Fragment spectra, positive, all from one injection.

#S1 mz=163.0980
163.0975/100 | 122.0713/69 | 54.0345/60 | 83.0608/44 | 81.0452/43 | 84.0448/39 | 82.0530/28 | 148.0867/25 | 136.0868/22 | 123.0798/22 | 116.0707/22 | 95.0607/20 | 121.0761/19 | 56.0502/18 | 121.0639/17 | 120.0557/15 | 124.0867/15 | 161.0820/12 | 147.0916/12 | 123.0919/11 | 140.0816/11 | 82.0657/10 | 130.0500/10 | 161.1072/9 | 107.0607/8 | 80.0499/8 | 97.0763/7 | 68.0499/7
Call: The ion is C8H11N4+. (p = 0.99). RT = 300 s.
Peaks: 54.0345 C3H4N+ loss of C5H7N3 | 56.0502 C3H6N+ loss of C5H5N3 | 68.0499 C4H6N+ loss of C4H5N3 | 80.0499 C5H6N+ loss of C3H5N3 | 81.0452 C4H5N2+ loss of C4H6N2 | 82.0657 C5H8N+ loss of C3H3N3 | 83.0608 C4H7N2+ loss of C4H4N2 | 95.0607 C5H7N2+ loss of C3H4N2 | 97.0763 C5H9N2+ loss of C3H2N2 | 107.0607 C6H7N2+ loss of C2H4N2 | 120.0557 C6H6N3+ loss of C2H5N | 121.0639 C6H7N3+• | 121.0761 C7H9N2+ loss of CH2N2 | 122.0713 C6H8N3+ loss of C2H3N | 123.0798 C6H9N3+• | 123.0919 C7H11N2+ loss of CN2 | 124.0867 C6H10N3+ loss of C2HN | 136.0868 C7H10N3+ loss of HCN | 163.0975 C8H11N4+ precursor

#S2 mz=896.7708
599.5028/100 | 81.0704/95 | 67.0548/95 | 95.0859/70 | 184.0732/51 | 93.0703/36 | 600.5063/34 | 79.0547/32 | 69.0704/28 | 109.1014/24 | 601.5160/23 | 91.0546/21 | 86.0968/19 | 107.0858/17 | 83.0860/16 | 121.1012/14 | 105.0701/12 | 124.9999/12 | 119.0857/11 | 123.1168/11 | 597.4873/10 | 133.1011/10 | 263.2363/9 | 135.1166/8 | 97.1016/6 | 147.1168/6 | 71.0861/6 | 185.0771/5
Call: Precursor ion composition C57H102NO6+; no structure assigned. RT = 286 s.
Peaks: 67.0548 C5H7+ | 69.0704 C5H9+ | 71.0861 C5H11+ | 79.0547 C6H7+ | 81.0704 C6H9+ | 83.0860 C6H11+ | 86.0968 C5H12N+ | 91.0546 C7H7+ | 93.0703 C7H9+ | 95.0859 C7H11+ | 97.1016 C7H13+ | 105.0701 C8H9+ | 107.0858 C8H11+ | 109.1014 C8H13+ | 119.0857 C9H11+ | 121.1012 C9H13+ | 123.1168 C9H15+ | 133.1011 C10H13+ | 135.1166 C10H15+ | 147.1168 C11H15+ | 184.0732 C9H12O4+• | 263.2363 C18H31O+ | 597.4873 C39H65O4+ | 599.5028 C39H67O4+

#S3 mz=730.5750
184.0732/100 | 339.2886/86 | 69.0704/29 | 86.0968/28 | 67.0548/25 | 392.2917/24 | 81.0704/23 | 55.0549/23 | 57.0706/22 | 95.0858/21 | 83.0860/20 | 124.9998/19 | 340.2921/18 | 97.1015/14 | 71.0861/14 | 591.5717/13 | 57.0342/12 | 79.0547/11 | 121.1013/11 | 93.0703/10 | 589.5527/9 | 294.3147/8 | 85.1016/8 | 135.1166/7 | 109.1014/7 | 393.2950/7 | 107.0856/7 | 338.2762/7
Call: The ion is C41H81NO7P+. Likely class: Glycerophospholipids. (p = 0.99). RT = 327 s.
Peaks: 55.0549 C4H7+ | 57.0342 C3H5O+ | 57.0706 C4H9+ | 67.0548 C5H7+ | 69.0704 C5H9+ | 71.0861 C5H11+ | 79.0547 C6H7+ | 81.0704 C6H9+ | 83.0860 C6H11+ | 85.1016 C6H13+ | 86.0968 C5H12N+ | 93.0703 C7H9+ | 95.0858 C7H11+ | 97.1015 C7H13+ | 107.0856 C8H11+ | 109.1014 C8H13+ | 121.1013 C9H13+ | 124.9998 C2H6O4P+ | 135.1166 C10H15+ | 184.0732 C5H15NO4P+ | 294.3147 C20H40N+ | 339.2886 C21H39O3+ | 392.2917 C20H43NO4P+ | 591.5717 C39H75O3+ loss of C2H6NO4P

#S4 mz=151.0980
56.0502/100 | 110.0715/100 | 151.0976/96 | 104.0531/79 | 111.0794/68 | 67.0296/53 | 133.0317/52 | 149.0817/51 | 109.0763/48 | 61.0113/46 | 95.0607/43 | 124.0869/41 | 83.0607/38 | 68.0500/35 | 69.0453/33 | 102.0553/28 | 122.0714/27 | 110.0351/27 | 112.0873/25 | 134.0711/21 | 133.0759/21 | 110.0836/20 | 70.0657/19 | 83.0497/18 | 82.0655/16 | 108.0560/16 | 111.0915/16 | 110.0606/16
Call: The ion is C7H11N4+. (p = 0.92). RT = 299 s.
Peaks: 56.0502 C3H6N+ loss of C4H5N3 | 67.0296 C3H3N2+ loss of C4H8N2 | 68.0500 C4H6N+ loss of C3H5N3 | 69.0453 C3H5N2+ loss of C4H6N2 | 70.0657 C4H8N+ loss of C3H3N3 | 82.0655 C5H8N+ loss of C2H3N3 | 83.0607 C4H7N2+ loss of C3H4N2 | 95.0607 C5H7N2+ loss of C2H4N2 | 108.0560 C5H6N3+ loss of C2H5N | 109.0763 C6H9N2+ loss of CH2N2 | 110.0715 C5H8N3+ loss of C2H3N | 111.0915 C6H11N2+ loss of CN2 | 112.0873 C5H10N3+ loss of C2HN | 122.0714 C6H8N3+ loss of CH3N | 124.0869 C6H10N3+ loss of HCN | 134.0711 C7H8N3+ loss of NH3 | 151.0976 C7H11N4+ precursor

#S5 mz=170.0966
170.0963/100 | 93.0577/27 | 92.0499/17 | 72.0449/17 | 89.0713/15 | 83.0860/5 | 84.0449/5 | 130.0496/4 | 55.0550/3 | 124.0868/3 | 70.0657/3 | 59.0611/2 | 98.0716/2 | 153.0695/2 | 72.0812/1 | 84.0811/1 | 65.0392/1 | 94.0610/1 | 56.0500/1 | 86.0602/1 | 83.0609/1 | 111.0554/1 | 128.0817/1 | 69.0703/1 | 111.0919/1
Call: The ion is C12H12N+. Likely class: Benzene and substituted derivatives. (p = 1.00). RT = 326 s.
Peaks: 55.0550 C4H7+ loss of C8H5N | 56.0500 C3H6N+ loss of C9H6 | 65.0392 C5H5+ loss of C7H7N | 70.0657 C4H8N+ loss of C8H4 | 92.0499 C6H6N+ loss of C6H6 | 93.0577 C6H7N+• | 153.0695 C12H9+ loss of NH3 | 170.0963 C12H12N+ precursor

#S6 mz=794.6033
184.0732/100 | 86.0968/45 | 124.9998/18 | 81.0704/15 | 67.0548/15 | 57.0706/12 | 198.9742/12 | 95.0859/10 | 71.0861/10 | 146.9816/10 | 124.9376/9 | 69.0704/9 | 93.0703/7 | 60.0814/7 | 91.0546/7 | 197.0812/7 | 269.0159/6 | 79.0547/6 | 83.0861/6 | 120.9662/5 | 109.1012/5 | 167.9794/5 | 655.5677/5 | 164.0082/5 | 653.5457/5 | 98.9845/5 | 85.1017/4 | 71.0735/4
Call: [M+H]+ of PC O-38:5, C46H84NO7P. (p = 0.91). RT = 292 s.
Peaks: 57.0706 C4H9+ | 60.0814 C3H10N+ | 67.0548 C5H7+ | 69.0704 C5H9+ | 71.0861 C5H11+ | 79.0547 C6H7+ | 81.0704 C6H9+ | 83.0861 C6H11+ | 85.1017 C6H13+ | 86.0968 C5H12N+ | 91.0546 C7H7+ | 93.0703 C7H9+ | 95.0859 C7H11+ | 98.9845 H4O4P+ | 109.1012 C8H13+ | 124.9998 C2H6O4P+ | 184.0732 C5H15NO4P+ | 197.0812 C10H13O4+ | 655.5677 C43H75O4+ loss of C3H10NO3P

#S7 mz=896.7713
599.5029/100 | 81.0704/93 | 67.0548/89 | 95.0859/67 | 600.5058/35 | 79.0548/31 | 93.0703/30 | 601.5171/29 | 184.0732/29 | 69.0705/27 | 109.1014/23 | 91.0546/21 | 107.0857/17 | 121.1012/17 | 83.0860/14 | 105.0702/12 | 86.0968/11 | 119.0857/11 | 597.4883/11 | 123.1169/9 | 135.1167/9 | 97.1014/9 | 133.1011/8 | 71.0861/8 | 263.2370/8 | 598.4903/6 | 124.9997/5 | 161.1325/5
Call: The ion is C57H102NO6+. Likely class: Glycerolipids. (p = 0.99). RT = 307 s.
Peaks: 67.0548 C5H7+ | 69.0705 C5H9+ | 71.0861 C5H11+ | 79.0548 C6H7+ | 81.0704 C6H9+ | 83.0860 C6H11+ | 91.0546 C7H7+ | 93.0703 C7H9+ | 95.0859 C7H11+ | 97.1014 C7H13+ | 105.0702 C8H9+ | 107.0857 C8H11+ | 109.1014 C8H13+ | 119.0857 C9H11+ | 121.1012 C9H13+ | 123.1169 C9H15+ | 133.1011 C10H13+ | 135.1167 C10H15+ | 161.1325 C12H17+ | 184.0732 C9H12O4+• | 263.2370 C18H31O+ | 597.4883 C39H65O4+ | 599.5029 C39H67O4+

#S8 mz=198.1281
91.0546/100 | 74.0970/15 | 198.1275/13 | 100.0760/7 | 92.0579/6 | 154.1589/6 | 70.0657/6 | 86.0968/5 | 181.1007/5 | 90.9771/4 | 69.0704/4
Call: The ion is C14H16N+. Likely class: Benzene and substituted derivatives. (p = 1.00). RT = 300 s.
Peaks: 70.0657 C4H8N+ loss of C10H8 | 91.0546 C7H7+ loss of C7H9N | 181.1007 C14H13+ loss of NH3 | 198.1275 C14H16N+ precursor

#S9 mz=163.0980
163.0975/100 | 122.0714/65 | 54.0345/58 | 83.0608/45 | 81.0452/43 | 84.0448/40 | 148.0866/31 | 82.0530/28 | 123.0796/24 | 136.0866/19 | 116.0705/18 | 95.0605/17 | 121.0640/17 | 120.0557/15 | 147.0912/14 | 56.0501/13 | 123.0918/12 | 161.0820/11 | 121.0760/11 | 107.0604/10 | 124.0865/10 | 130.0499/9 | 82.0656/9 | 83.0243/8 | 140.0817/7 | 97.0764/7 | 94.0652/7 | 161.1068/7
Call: The ion is C8H11N4+. (p = 0.99). RT = 322 s.
Peaks: 54.0345 C3H4N+ loss of C5H7N3 | 56.0501 C3H6N+ loss of C5H5N3 | 81.0452 C4H5N2+ loss of C4H6N2 | 82.0656 C5H8N+ loss of C3H3N3 | 83.0608 C4H7N2+ loss of C4H4N2 | 94.0652 C6H8N+ loss of C2H3N3 | 95.0605 C5H7N2+ loss of C3H4N2 | 97.0764 C5H9N2+ loss of C3H2N2 | 107.0604 C6H7N2+ loss of C2H4N2 | 120.0557 C6H6N3+ loss of C2H5N | 121.0640 C6H7N3+• | 121.0760 C7H9N2+ loss of CH2N2 | 122.0714 C6H8N3+ loss of C2H3N | 123.0796 C6H9N3+• | 123.0918 C7H11N2+ loss of CN2 | 124.0865 C6H10N3+ loss of C2HN | 136.0866 C7H10N3+ loss of HCN | 163.0975 C8H11N4+ precursor

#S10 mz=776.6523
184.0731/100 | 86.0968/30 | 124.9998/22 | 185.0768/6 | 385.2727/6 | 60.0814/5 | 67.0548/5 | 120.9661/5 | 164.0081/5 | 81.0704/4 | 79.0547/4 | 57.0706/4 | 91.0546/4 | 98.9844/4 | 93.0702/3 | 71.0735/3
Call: ether phosphatidylcholine; PC O-36:0; C44H90NO7P; [M+H]+. RT = 293 s.
Peaks: 60.0814 C3H10N+ | 67.0548 C5H7+ | 81.0704 C6H9+ | 86.0968 C5H12N+ | 124.9998 C2H6O4P+ | 184.0731 C5H15NO4P+

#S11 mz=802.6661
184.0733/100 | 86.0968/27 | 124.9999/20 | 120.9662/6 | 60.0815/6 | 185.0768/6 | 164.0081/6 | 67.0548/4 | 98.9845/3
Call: [M+H]+ of PC O-38:1, C46H92NO7P (rule-based lipid annotation). RT = 316 s.
Peaks: 60.0815 C3H10N+ | 86.0968 C5H12N+ | 124.9999 C2H6O4P+ | 184.0733 C5H15NO4P+

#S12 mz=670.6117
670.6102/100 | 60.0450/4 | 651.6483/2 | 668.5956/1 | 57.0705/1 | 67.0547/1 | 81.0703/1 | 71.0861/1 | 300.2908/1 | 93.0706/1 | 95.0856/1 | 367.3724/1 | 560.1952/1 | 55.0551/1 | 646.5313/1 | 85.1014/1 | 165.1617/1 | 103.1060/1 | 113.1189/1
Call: [M+Na]+ of Cer 42:2;O2, C42H81NO3. This ion alone may not settle the call. (p = 0.92). RT = 306 s.
Peaks: 55.0551 C4H7+ | 57.0705 C4H9+ | 60.0450 C2H6NO+ | 67.0547 C5H7+ | 71.0861 C5H11+ | 81.0703 C6H9+ | 85.1014 C6H13+ | 93.0706 C7H9+ | 95.0856 C7H11+ | 300.2908 C18H38NO2+ | 670.6102 C42H81NNaO3+ precursor

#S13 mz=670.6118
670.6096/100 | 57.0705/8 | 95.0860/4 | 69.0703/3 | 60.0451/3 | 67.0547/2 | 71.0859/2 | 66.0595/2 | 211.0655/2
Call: [M+Na]+ of Cer 42:2;O2, C42H81NO3. This ion alone may not settle the call. (p = 0.91). RT = 328 s.
Peaks: 57.0705 C4H9+ | 60.0451 C2H6NO+ | 67.0547 C5H7+ | 69.0703 C5H9+ | 71.0859 C5H11+ | 95.0860 C7H11+ | 670.6096 C42H81NNaO3+ precursor

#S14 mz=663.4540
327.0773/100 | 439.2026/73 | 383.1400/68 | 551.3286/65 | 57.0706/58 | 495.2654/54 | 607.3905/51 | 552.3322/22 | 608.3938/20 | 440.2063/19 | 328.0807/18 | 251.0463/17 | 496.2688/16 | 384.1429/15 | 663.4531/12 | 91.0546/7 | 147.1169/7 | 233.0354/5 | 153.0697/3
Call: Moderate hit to Tris(2,4-di-tert-butylphenyl)phosphate, CC(C)(C)c1ccc(OP(=O)(Oc2ccc(C(C)(C)C)cc2C(C)(C)C)Oc2ccc(C(C)(C)C)cc2C(C)(C)C)c(C(C)(C)C)c1; C42H63O4P as [M+H]+. The formula is firmer than the structure. Belongs to Organic acids and derivatives > Organic phosphoric acids and derivatives. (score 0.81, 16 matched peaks). RT = 298 s.
Peaks: 327.0773 C18H16O4P+ | 383.1400 C22H24O4P+ | 439.2026 C26H32O4P+ | 495.2654 C30H40O4P+ loss of C12H24 | 551.3286 C34H48O4P+ loss of C8H16 | 607.3905 C38H56O4P+ loss of C4H8 | 663.4531 C42H64O4P+ precursor

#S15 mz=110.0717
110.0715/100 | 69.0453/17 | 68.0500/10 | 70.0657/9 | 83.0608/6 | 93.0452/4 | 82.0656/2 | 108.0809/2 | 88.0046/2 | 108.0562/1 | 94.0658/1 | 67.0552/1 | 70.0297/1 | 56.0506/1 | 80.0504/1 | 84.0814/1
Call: The ion is C5H8N3+. (p = 1.00). RT = 311 s.
Peaks: 68.0500 C4H6N+ loss of CH2N2 | 69.0453 C3H5N2+ loss of C2H3N | 70.0657 C4H8N+ loss of CN2 | 83.0608 C4H7N2+ loss of HCN | 93.0452 C5H5N2+ loss of NH3 | 110.0715 C5H8N3+ precursor

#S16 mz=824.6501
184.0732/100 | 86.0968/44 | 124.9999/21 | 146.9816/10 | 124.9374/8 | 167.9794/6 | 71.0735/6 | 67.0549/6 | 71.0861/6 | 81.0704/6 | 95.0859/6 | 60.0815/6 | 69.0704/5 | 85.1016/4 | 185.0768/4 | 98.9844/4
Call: Likely formula C48H90NO7P ([M+H]+, ion C48H91NO7P+). Likely class: Glycerophospholipids. (p = 0.93). RT = 286 s.
Peaks: 60.0815 C3H10N+ | 67.0549 C5H7+ | 69.0704 C5H9+ | 71.0861 C5H11+ | 81.0704 C6H9+ | 85.1016 C6H13+ | 86.0968 C5H12N+ | 95.0859 C7H11+ | 124.9999 C2H6O4P+ | 184.0732 C5H15NO4P+

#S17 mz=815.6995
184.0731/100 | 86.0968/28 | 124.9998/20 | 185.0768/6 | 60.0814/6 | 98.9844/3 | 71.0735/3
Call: Lipid: SM 42:1;O2 (C47H95N2O6P, [M+H]+). Only the total of carbons and double bonds is known. RT = 301 s.
Peaks: 60.0814 C3H10N+ | 86.0968 C5H12N+ | 124.9998 C2H6O4P+ | 184.0731 C5H15NO4P+

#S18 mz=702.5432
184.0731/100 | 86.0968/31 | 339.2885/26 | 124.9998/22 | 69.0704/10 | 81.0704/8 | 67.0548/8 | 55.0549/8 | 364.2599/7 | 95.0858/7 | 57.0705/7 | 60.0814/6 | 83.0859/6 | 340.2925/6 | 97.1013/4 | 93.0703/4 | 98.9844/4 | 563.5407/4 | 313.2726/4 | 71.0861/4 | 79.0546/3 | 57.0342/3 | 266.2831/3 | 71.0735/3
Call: The ion is C39H77NO7P+. Likely class: Glycerophospholipids. (p = 0.97). RT = 287 s.
Peaks: 55.0549 C4H7+ | 57.0705 C4H9+ | 60.0814 C3H10N+ | 67.0548 C5H7+ | 69.0704 C5H9+ | 81.0704 C6H9+ | 83.0859 C6H11+ | 86.0968 C5H12N+ | 93.0703 C7H9+ | 95.0858 C7H11+ | 97.1013 C7H13+ | 98.9844 H4O4P+ | 124.9998 C2H6O4P+ | 184.0731 C5H15NO4P+ | 339.2885 C21H39O3+

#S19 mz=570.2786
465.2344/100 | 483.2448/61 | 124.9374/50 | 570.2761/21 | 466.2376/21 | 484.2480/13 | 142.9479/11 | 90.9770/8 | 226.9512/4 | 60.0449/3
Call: No confident match or formula. RT = 334 s

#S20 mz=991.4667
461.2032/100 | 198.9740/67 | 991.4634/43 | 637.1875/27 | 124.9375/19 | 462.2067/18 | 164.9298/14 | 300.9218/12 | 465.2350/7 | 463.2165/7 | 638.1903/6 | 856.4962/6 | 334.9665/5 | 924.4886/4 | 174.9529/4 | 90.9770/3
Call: No annotation. RT = 335 s

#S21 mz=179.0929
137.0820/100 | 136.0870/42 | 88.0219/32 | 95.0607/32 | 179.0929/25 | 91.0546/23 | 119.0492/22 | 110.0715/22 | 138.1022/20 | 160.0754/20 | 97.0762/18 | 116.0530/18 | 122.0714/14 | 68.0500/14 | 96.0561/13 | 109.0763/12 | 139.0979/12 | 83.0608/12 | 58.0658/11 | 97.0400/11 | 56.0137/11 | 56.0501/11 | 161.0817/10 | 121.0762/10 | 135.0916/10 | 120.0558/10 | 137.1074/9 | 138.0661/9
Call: The ion is C8H11N4O+. (p = 0.91). RT = 303 s.
Structure candidates for C8H10N4O [M+H]+, most likely first: 5-methyl-3-[(4-methylpyrazol-1-yl)methyl]-1,2,4-oxadiazole, Cc1cnn(Cc2noc(C)n2)c1 (7%) | 5-methyl-3-[(5-methylpyrazol-1-yl)methyl]-1,2,4-oxadiazole, Cc1nc(Cn2nccc2C)no1 (5%) | none of these (88%)
Peaks: 56.0137 C2H2NO+ loss of C6H9N3 | 56.0501 C3H6N+ loss of C5H5N3O | 58.0658 C3H8N+ loss of C5H3N3O | 68.0500 C4H6N+ loss of C4H5N3O | 83.0608 C4H7N2+ loss of C4H4N2O | 95.0607 C5H7N2+ loss of C3H4N2O | 96.0561 C4H6N3+ loss of C4H5NO | 97.0400 C4H5N2O+ loss of C4H6N2 | 97.0762 C5H9N2+ loss of C3H2N2O | 109.0763 C6H9N2+ loss of C2H2N2O | 110.0715 C5H8N3+ loss of C3H3NO | 120.0558 C6H6N3+ loss of C2H5NO | 121.0762 C7H9N2+ loss of CH2N2O | 122.0714 C6H8N3+ loss of C2H3NO | 136.0870 C7H10N3+ loss of HNCO | 137.0820 C6H9N4+ loss of C2H2O | 138.0661 C6H8N3O+ loss of C2H3N | 160.0754 C8H8N4+• | 161.0817 C8H9N4+ loss of H2O | 179.0929 C8H11N4O+ precursor

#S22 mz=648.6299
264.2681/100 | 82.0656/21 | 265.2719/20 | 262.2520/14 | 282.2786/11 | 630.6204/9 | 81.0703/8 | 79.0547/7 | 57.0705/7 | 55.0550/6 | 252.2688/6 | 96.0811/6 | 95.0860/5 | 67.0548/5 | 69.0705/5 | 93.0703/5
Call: Lipid: Cer 18:1;O2/24:1 (C42H81NO3, [M+H]+). RT = 312 s.
Peaks: 55.0550 C4H7+ | 57.0705 C4H9+ | 67.0548 C5H7+ | 69.0705 C5H9+ | 79.0547 C6H7+ | 81.0703 C6H9+ | 82.0656 C5H8N+ | 93.0703 C7H9+ | 95.0860 C7H11+ | 96.0811 C6H10N+ | 252.2688 C17H34N+ | 264.2681 C18H34N+ | 282.2786 C18H36NO+ | 630.6204 C42H80NO2+ loss of H2O

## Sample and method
Sample origin: Mus musculus
MS platform: Q Exactive Plus
This injection: health: acute Chagas disease (T. cruzi infected); material: large intestine tissue; treatment: vehicle; time: 10 days of treatment; intestine segment position: B
Project: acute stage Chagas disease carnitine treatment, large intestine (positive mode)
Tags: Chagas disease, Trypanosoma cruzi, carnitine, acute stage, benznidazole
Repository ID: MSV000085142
